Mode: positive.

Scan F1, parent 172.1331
VERY STRONG (>70%): 55.0183 [C3H3O+ (C6H15NO lost)] 137.0956 [C9H13O+ (H2O + NH3 lost)] 154.1223 [C9H16NO+ (H2O lost)]. STRONG (30-70%): 95.0857 [C7H11+ (C2H7NO2 lost)] 119.0855 [C9H11+ (2 H2O + NH3 lost)]. MEDIUM (10-30%): 67.0549 [C5H7+ (C4H11NO2 lost)] 91.0543 [C7H7+ (C2H11NO2 lost)] 93.0697 [C7H9+ (C2H9NO2 lost)] 109.1009 [C8H13+ (CH5NO2 lost)] 136.1115 [C9H14N+ (2 H2O lost)] 172.1317 [C9H18NO2+ precursor]. WEAK (<10%): 55.0535 [C4H7+ (C5H11NO2 lost)] 69.0698 [C5H9+ (C4H9NO2 lost)] 72.0812 81.0694 [C6H9+ (C3H9NO2 lost)] 83.9544 98.0966 110.0965 [C7H12N+ (C2H6O2 lost)] 112.1110 [C7H14N+ (piece *C1(CN)CCCCC1)] 126.1270 [C8H16N+ (CH2O2 lost)] 155.1077 155.1245.
Call: Putatively gabapentin (C9H17NO2, [M+H]+): NCC1(CC(=O)O)CCCCC1. Belongs to Organic acids and derivatives > Carboxylic acids and derivatives. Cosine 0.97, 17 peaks.

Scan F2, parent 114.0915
VERY STRONG (>70%): 44.0139 [CH2NO+ (C5H10 lost)] 114.0915 [C6H12NO+ precursor]. STRONG (30-70%): 41.0393 [C3H5+ (C3H7NO lost)] 43.0549 [C3H7+ (C3H5NO lost)] 55.0548 [C4H7+ (C2H5NO lost)] 69.0703 [C5H9+ (CH3NO lost)] 79.0545 [C6H7+ (H2O + NH3 lost)]. MEDIUM (10-30%): 55.0182 [C3H3O+ (C3H9N lost)] 72.9373 96.0811 [C6H10N+ (H2O lost)]. WEAK (<10%): 42.0343 43.0189 44.0500 67.0545 [C5H7+ (CH5NO lost)] 68.0502 [C4H6N+ (C2H6O lost)] 70.0650 [C4H8N+ (C2H4O lost)] 71.0497 71.0859 [C5H11+ (HNCO lost)] 72.0811 [C4H10N+ (C2H2O lost)] 77.0387 86.0963 97.0651 [C6H9O+ (NH3 lost)].
Call: Best structure, with high confidence: Caprolactam, OC1=NCCCCC1 (C6H11NO, [M+H]+). Class: Lactams.
Possible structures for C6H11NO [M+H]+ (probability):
Caprolactam, OC1=NCCCCC1 94%
Cyclohexanone oxime, ON=C1CCCCC1 3%
something else 3%

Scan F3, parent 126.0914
VERY STRONG (>70%): 98.0602 [C5H8NO+ (C2H4 lost)]. STRONG (30-70%): 70.0655 [C4H8N+ (C3H4O lost)] 126.0914 [C7H12NO+ precursor]. MEDIUM (10-30%): 69.0339 [C4H5O+ (C3H7N lost)]. WEAK (<10%): 40.9697 41.0393 43.0546 68.0503 84.9614 97.9320.
Call: The ion is C7H12NO+.
Possible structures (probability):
1-(3-hydroxypropyl)pyrrolidin-2-one, O=C1CCCN1CCCO as [M+H-H2O]+ 34%
1-prop-2-enylpyrrolidin-2-one, C=CCN1CCCC1=O as [M+H]+ 3%
something else 63%

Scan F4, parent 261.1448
VERY STRONG (>70%): 86.0968 [C5H12N+ (C6H9NO5 lost)]. STRONG (30-70%): 84.0449 [C4H6NO+ (C7H15NO4 lost)]. MEDIUM (10-30%): 130.0497 [C5H8NO3+ (C6H13NO2 lost)] 132.1016 [C6H14NO2+ (C5H7NO3 lost)] 198.1126 [C10H16NO3+ (CH5NO2 lost)]. WEAK (<10%): 41.0390 56.0495 [C3H6N+] 86.0606 [C4H8NO+ (C7H13NO4 lost)] 102.0552 [C4H8NO2+ (C7H13NO3 lost)] 114.0544 142.0502 [C6H8NO3+ (C5H13NO2 lost)] 152.1064 [C9H14NO+ (C2H7NO4 lost)] 169.0857 [C9H13O3+ (C2H8N2O2 lost)] 170.1174 [C9H16NO2+ (C2H5NO3 lost)] 244.1169 [C11H18NO5+ (NH3 lost)].
Call: Neutral formula C11H20N2O5 ([M+H]+); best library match gamma-Glutamylleucine, SMILES C(N)(CCC(=O)NC(CC(C)C)C(=O)O)C(=O)O. Isomers are not excluded. Class: Organic acids and derivatives > Carboxylic acids and derivatives. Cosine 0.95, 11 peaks.

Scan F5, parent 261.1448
VERY STRONG (>70%): 86.0968 [C5H12N+ (C6H9NO5 lost)]. STRONG (30-70%): 84.0447 [C4H6NO+ (C7H15NO4 lost)]. MEDIUM (10-30%): 130.0497 [C5H8NO3+ (C6H13NO2 lost)] 132.1014 [C6H14NO2+ (C5H7NO3 lost)] 198.1121 [C10H16NO3+ (CH5NO2 lost)]. WEAK (<10%): 43.0188 44.0498 56.0496 [C3H6N+] 69.0641 84.0806 85.0468 86.0611 102.0545 [C4H8NO2+ (C7H13NO3 lost)] 142.0493 [C6H8NO3+ (C5H13NO2 lost)] 152.1055 169.0839 171.0029 214.9949 216.9537 244.1155.
Call: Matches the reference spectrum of gamma-Glutamylleucine. Formula C11H20N2O5, ion [M+H]+, structure CC(C)CC(NC(=O)CCC(N)C(=O)O)C(=O)O. A positional isomer or stereoisomer could give the same spectrum. (Carboxylic acids and derivatives). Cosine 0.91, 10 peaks.

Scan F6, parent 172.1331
VERY STRONG (>70%): 55.0184 [C3H3O+ (C6H15NO lost)] 137.0959 [C9H13O+ (H2O + NH3 lost)] 154.1227 [C9H16NO+ (H2O lost)]. STRONG (30-70%): 67.0547 [C5H7+ (C4H11NO2 lost)] 95.0858 [C7H11+ (C2H7NO2 lost)] 119.0856 [C9H11+ (2 H2O + NH3 lost)]. MEDIUM (10-30%): 91.0542 [C7H7+ (C2H11NO2 lost)] 93.0694 [C7H9+ (C2H9NO2 lost)] 109.1011 [C8H13+ (CH5NO2 lost)] 172.1327 [C9H18NO2+ precursor]. WEAK (<10%): 43.0182 44.0497 55.0528 69.0705 [C5H9+ (C4H9NO2 lost)] 72.0451 79.0543 [C6H7+ (C3H11NO2 lost)] 81.0698 [C6H9+ (C3H9NO2 lost)] 110.0962 [C7H12N+ (C2H6O2 lost)] 112.1121 [C7H14N+ (piece *C1(CN)CCCCC1)] 126.1273 [C8H16N+ (CH2O2 lost)] 136.1116 [C9H14N+ (2 H2O lost)] 155.1050.
Call: [M+H]+ of gabapentin (C9H17NO2); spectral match. NCC1(CC(=O)O)CCCCC1. (Organic acids and derivatives > Carboxylic acids and derivatives). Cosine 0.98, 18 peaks.

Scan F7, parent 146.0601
VERY STRONG (>70%): 146.0601 [C9H8NO+ precursor]. MEDIUM (10-30%): 91.0543 [C7H7+ (C2HNO lost)] 118.0655 [C8H8N+ (CO lost)] 128.0493 [C9H6N+ (H2O lost)]. WEAK (<10%): 41.0388 [C3H5+ (C6H3NO lost)] 44.0499 55.9355 57.9356 67.0295 67.9351 68.9647 72.0430 77.0374 86.0586 90.9019 91.0367 100.0190 100.1111 100.9553 104.0488 [C7H6N+ (C2H2O lost)] 117.0564 [C8H7N+•] 119.0676.
Call: The ion is C9H8NO+. Class: Quinolines and derivatives.

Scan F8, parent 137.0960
VERY STRONG (>70%): 55.0183 [C3H3O+ (C6H10 lost)]. STRONG (30-70%): 91.0544 [C7H7+ (C2H6O lost)]. MEDIUM (10-30%): 41.0389 [C3H5+ (C6H8O lost)] 67.0548 [C5H7+ (C4H6O lost)] 79.0541 [C6H7+ (C3H6O lost)] 81.0699 [C6H9+ (C3H4O lost)]. WEAK (<10%): 43.0179 43.0546 [C3H7+ (C6H6O lost)] 55.0542 [C4H7+ (C5H6O lost)] 68.9419 69.0335 69.0695 [C5H9+ (C4H4O lost)] 77.0384 [C6H5+ (C3H8O lost)] 82.0400 92.0563 93.0700 [C7H9+ (C2H4O lost)] 94.9974 95.0492 95.0856 [C7H11+ (C2H2O lost)] 109.0813 109.0996 137.0962 [C9H13O+ precursor].
Call: The ion is C9H13O+.

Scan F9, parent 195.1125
VERY STRONG (>70%): 70.0655 [C4H8N+ (C6H7NO2 lost)]. STRONG (30-70%): 98.0599 [C5H8NO+ (C5H7NO lost)] 195.1126 [C10H15N2O2+ precursor]. WEAK (<10%): 43.0562.
Call: Ion C10H15N2O2+, likely [M+H]+ of C10H14N2O2; structure open.
Possible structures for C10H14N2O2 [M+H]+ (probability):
O=C1C2CCCN2C(=O)C2CCCN12 38%
N-(5-methylfuran-2-yl)pyrrolidine-2-carboxamide, Cc1ccc(NC(=O)C2CCCN2)o1 4%
something else 58%

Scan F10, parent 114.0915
VERY STRONG (>70%): 86.0605 [C4H8NO+ (C2H4 lost)] 114.0916 [C6H12NO+ precursor]. MEDIUM (10-30%): 41.0391 [C3H5+ (C3H7NO lost)] 44.0136 [CH2NO+ (C5H10 lost)] 69.0338 [C4H5O+ (C2H7N lost)]. WEAK (<10%): 42.0342 43.0547 [C3H7+ (C3H5NO lost)] 44.0500 55.0545 [C4H7+ (C2H5NO lost)] 68.0496 [C4H6N+ (C2H6O lost)] 69.0699 70.0653 72.9373 79.0542 98.0599 112.0754.
Call: [M+H]+ of 1-Ethyl-2-pyrrolidinone (C6H11NO); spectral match. CCN1CCCC1=O. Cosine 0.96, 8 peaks.

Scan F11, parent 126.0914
VERY STRONG (>70%): 69.0338 [C4H5O+ (C3H7N lost)]. STRONG (30-70%): 41.0391 [C3H5+ (C4H7NO lost)]. MEDIUM (10-30%): 58.0659 [C3H8N+ (C4H4O lost)] 97.9323 98.0603 [C5H8NO+ (C2H4 lost)] 98.0964 [C6H12N+ (CO lost)] 126.0909 [C7H12NO+ precursor]. WEAK (<10%): 42.0341 43.0530 55.0547 56.0489 69.0670 69.9361 70.0658 [C4H8N+ (C3H4O lost)] 71.0508 72.9370 82.0652 84.9380 84.9600 94.9613 96.0814 98.9928.
Call: The ion is C7H12NO+.

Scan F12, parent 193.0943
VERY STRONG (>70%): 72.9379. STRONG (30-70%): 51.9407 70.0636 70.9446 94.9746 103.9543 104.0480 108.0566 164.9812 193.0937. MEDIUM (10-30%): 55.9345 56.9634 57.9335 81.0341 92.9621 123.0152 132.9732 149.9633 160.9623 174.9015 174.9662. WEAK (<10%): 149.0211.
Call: No annotation.

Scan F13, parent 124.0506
VERY STRONG (>70%): 42.0343 [C2H4N+ (C3H2N2O lost)] 67.0292 [C3H3N2+ (C2H3NO lost)] 69.0447 [C3H5N2+ (C2HNO lost)]. STRONG (30-70%): 55.0294 [C2H3N2+ (C3H3NO lost)] 124.0501 [C5H6N3O+ precursor]. WEAK (<10%): 44.0129 44.0502 45.0343 53.0140 54.0215 54.0341 [C3H4N+ (C2H2N2O lost)] 56.0134 70.0290 95.0617 96.0556 [C4H6N3+ (CO lost)] 97.0395 109.0279.
Call: The ion is C5H6N3O+.

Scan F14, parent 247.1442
VERY STRONG (>70%): 146.0597 [C9H8NO+ (C5H11NO lost)] 188.0700 [C11H10NO2+ (C3H9N lost)]. STRONG (30-70%): 60.0812 [C3H10N+ protonated trimethylamine]. MEDIUM (10-30%): 118.0650 [C8H8N+ (piece *c1c[nH]c2ccccc12)] 144.0805 [C10H10N+ (C4H9NO2 lost)]. WEAK (<10%): 91.0542 115.0538 142.0642 143.0724 170.0594 [C11H8NO+ (C3H11NO lost)] 189.0738.
Call: Hypaphorine, C14H18N2O2, [M+H]+, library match (level 2). SMILES C[N+](C)(C)C(Cc1c[nH]c2ccccc12)C(=O)[O-]. (Carboxylic acids and derivatives). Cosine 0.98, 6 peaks.

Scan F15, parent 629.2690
VERY STRONG (>70%): 629.2663 [C28H37N8O9+ precursor]. MEDIUM (10-30%): 324.1444. WEAK (<10%): 110.0711 [C5H8N3+] 159.0905 [C10H11N2+] 165.0768 195.0873 288.1269 296.1499 [C16H18N5O+] 297.1512 299.1017 306.1196 [C13H16N5O4+] 316.1270 325.1469 435.1761 453.1854 454.1906 475.1860 492.2070 [C22H30N5O8+ (C6H7N3O lost)] 522.2126 540.2172 [C25H30N7O7+ (C3H7NO2 lost)] 611.2532 [C28H35N8O8+ (H2O lost)] 612.2640.
Call: Ion C28H37N8O9+, likely [M+H]+ of C28H36N8O9; structure open. Class: Polypeptides.
Possible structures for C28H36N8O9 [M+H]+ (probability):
CC(NC(=O)C(CO)NC(=O)C(CCC(=O)O)NC(=O)C(Cc1c[nH]c2ccccc12)NC(=O)C(N)Cc1cnc[nH]1)C(=O)O (in silico) 22%
something else 78%

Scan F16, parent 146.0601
VERY STRONG (>70%): 118.0651 [C8H8N+ (CO lost)]. STRONG (30-70%): 91.0543 [C7H7+ (C2HNO lost)]. MEDIUM (10-30%): 117.0573 [C8H7N+•]. WEAK (<10%): 146.0604 [C9H8NO+ precursor].
Call: The ion is C9H8NO+.

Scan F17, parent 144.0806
VERY STRONG (>70%): 144.0802 [C10H10N+ precursor]. STRONG (30-70%): 117.0695 [C9H9+ (HCN lost)]. MEDIUM (10-30%): 115.0543 [C9H7+ (CH3N lost)] 127.0541 [C10H7+ (NH3 lost)]. WEAK (<10%): 42.0335 55.9346 67.0415 77.0387 [C6H5+ (C4H5N lost)] 89.0387 90.0451 91.0544 [C7H7+ (C3H3N lost)] 98.0586 98.0966 98.9599 99.9648 103.0533 116.0547 118.0638 128.0496 [C9H6N+ (CH4 lost)] 129.0552 130.0649 142.0644.
Call: The ion is C10H10N+.

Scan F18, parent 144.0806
VERY STRONG (>70%): 144.0802 [C10H10N+ precursor]. STRONG (30-70%): 117.0694 [C9H9+ (HCN lost)]. MEDIUM (10-30%): 127.0543 [C10H7+ (NH3 lost)]. WEAK (<10%): 55.9345 57.9352 59.0734 66.0340 72.9366 77.0392 83.9289 84.0818 89.0386 [C7H5+ (C3H5N lost)] 91.0540 [C7H7+ (C3H3N lost)] 98.9596 103.0543 [C8H7+ (C2H3N lost)] 104.0494 115.0533 [C9H7+ (CH3N lost)] 116.0546 118.0618 128.0481 128.0597 129.0767.
Call: The ion is C10H10N+.

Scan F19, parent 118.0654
VERY STRONG (>70%): 91.0542 [C7H7+ (HCN lost)] 118.0650 [C8H8N+ precursor]. MEDIUM (10-30%): 59.0734. WEAK (<10%): 44.0500 45.0338 55.0543 58.0651 65.0390 [C5H5+ (C3H3N lost)] 71.9287 72.0810 72.9364 74.0969 90.0466 100.1123.
Call: The ion is C8H8N+. Class: Indoles and derivatives.

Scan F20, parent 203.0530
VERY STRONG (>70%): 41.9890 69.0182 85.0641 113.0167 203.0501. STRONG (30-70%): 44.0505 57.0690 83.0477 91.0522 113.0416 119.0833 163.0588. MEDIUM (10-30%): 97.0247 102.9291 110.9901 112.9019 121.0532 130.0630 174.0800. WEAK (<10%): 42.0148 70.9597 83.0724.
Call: Unknown.

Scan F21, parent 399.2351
VERY STRONG (>70%): 399.2338 [C17H31N6O5+ precursor]. MEDIUM (10-30%): 158.0919 [C6H12N3O2+] 175.1183 [C6H15N4O2+]. WEAK (<10%): 60.0555 70.0657 [C4H8N+] 84.0446 [C4H6NO+] 86.0967 [C5H12N+] 112.0860 [C5H10N3+] 113.0713 [C5H9N2O+] 115.0868 [C5H11N2O+] 116.0706 [C5H10NO2+] 129.0652 [C5H9N2O2+] 130.0963 197.1279 [C10H17N2O2+] 225.1230 [C11H17N2O3+ (C6H14N4O2 lost)] 271.1749 311.2061 [C15H27N4O3+ (C2H4N2O2 lost)] 339.2019 [C16H27N4O4+ (CH4N2O lost)] 357.2120 [C16H29N4O5+ (CH2N2 lost)] 381.2224 382.2069 [C17H28N5O5+ (NH3 lost)] 383.2070.
Call: Ion C17H31N6O5+, likely [M+H]+ of C17H30N6O5; structure open. Class: Polypeptides.
Possible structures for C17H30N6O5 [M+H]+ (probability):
CC(C)CC(NC(=O)C1CCC(=O)N1)C(=O)NC(CCCN=C(N)N)C(=O)O 45%
Pyroglutamylisoleucylarginine, CCC(C)C(NC(=O)C1CCC(=O)N1)C(=O)NC(CCCN=C(N)N)C(=O)O 12%
something else 43%

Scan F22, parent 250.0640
VERY STRONG (>70%): 92.0493 [C6H6N+ (piece *c1ccc(N)cc1)] 156.0106 [C6H6NO2S+ (piece *S(=O)(=O)c1ccc(N)cc1)]. STRONG (30-70%): 95.0603 [C5H7N2+ (piece *Nc1ccccn1)] 108.0443 [C6H6NO+ (C5H6N2OS lost)] 184.0858 [C11H10N3+ (H2O2S lost)]. MEDIUM (10-30%): 94.0523 250.0635 [C11H12N3O2S+ precursor]. WEAK (<10%): 53.0402 60.0437 78.0345 [C5H4N+ (piece *c1ccccn1)] 93.0571 109.0490 137.0564 157.0067 [C5H5N2O2S+ (piece *S(=O)(=O)Nc1ccccn1)] 167.0578 168.0694 169.0748 [C11H9N2+ (H3NO2S lost)] 179.9881 185.0848 186.0991 223.0902.
Call: Putatively Sulfapyridine (C11H11N3O2S, [M+H]+): Nc1ccc(S(=O)(=O)Nc2ccccn2)cc1. Class: Benzene and substituted derivatives. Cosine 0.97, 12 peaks.

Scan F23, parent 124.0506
VERY STRONG (>70%): 42.0343 [C2H4N+ (C3H2N2O lost)]. STRONG (30-70%): 69.0447 [C3H5N2+ (C2HNO lost)]. MEDIUM (10-30%): 96.0551 [C4H6N3+ (CO lost)] 124.0505 [C5H6N3O+ precursor]. WEAK (<10%): 51.0228 54.0231 55.0293 [C2H3N2+ (C3H3NO lost)] 56.0133 67.0294 [C3H3N2+ (C2H3NO lost)] 68.0363 79.0290 81.9395 83.0231 95.0241 97.0391 109.0268.
Call: The ion is C5H6N3O+.

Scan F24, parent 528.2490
VERY STRONG (>70%): 129.1018 [C6H13N2O+]. STRONG (30-70%): 278.1514 528.2463 [C23H38N5O7S+ precursor]. MEDIUM (10-30%): 84.0811 [C5H10N+] 223.1070 [C11H15N2O3+]. WEAK (<10%): 130.1025 136.0756 147.1121 165.1013 251.0999 260.1390 261.1253 279.1534 292.1633 361.1817 379.1966 [C18H27N4O5+ (C5H11NO2S lost)] 397.2113 441.2140 510.2395.
Call: Ion C23H38N5O7S+, likely [M+H]+ of C23H37N5O7S; structure open. Class: Polypeptides.
Possible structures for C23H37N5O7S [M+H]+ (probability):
CSCCC(NC(=O)C(CCCCN)NC(=O)C(Cc1ccc(O)cc1)NC(=O)C(N)CO)C(=O)O (in silico) 17%
something else 83%

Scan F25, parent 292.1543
VERY STRONG (>70%): 292.1531 [C16H22NO4+ precursor]. MEDIUM (10-30%): 147.0291 179.0697 [C10H11O3+ (C6H11NO lost)] 183.0794 [C13H11O+ (C3H11NO3 lost)] 215.1061 [C14H15O2+ (C2H7NO2 lost)] 274.1428 [C16H20NO3+ (H2O lost)]. WEAK (<10%): 58.0655 [C3H8N+] 72.0442 [C3H6NO+] 79.0535 [C6H7+] 84.0799 [C5H10N+] 91.0541 [C7H7+] 94.0318 96.0810 [C6H10N+ (C10H12O4 lost)] 150.0911 [C9H12NO+ (C7H10O3 lost)] 151.0738 151.0905 160.0590 162.0199 203.1066 [C13H15O2+ (C3H7NO2 lost)] 231.0983 242.1169 [C15H16NO2+ (CH6O2 lost)] 246.1493 [C15H20NO2+ (CH2O2 lost)].
Call: Ion C16H22NO4+, likely [M+H]+ of C16H21NO4; structure open.

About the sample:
Source: Homo sapiens
Instrument: 6545 Q-TOF LC/MS
Study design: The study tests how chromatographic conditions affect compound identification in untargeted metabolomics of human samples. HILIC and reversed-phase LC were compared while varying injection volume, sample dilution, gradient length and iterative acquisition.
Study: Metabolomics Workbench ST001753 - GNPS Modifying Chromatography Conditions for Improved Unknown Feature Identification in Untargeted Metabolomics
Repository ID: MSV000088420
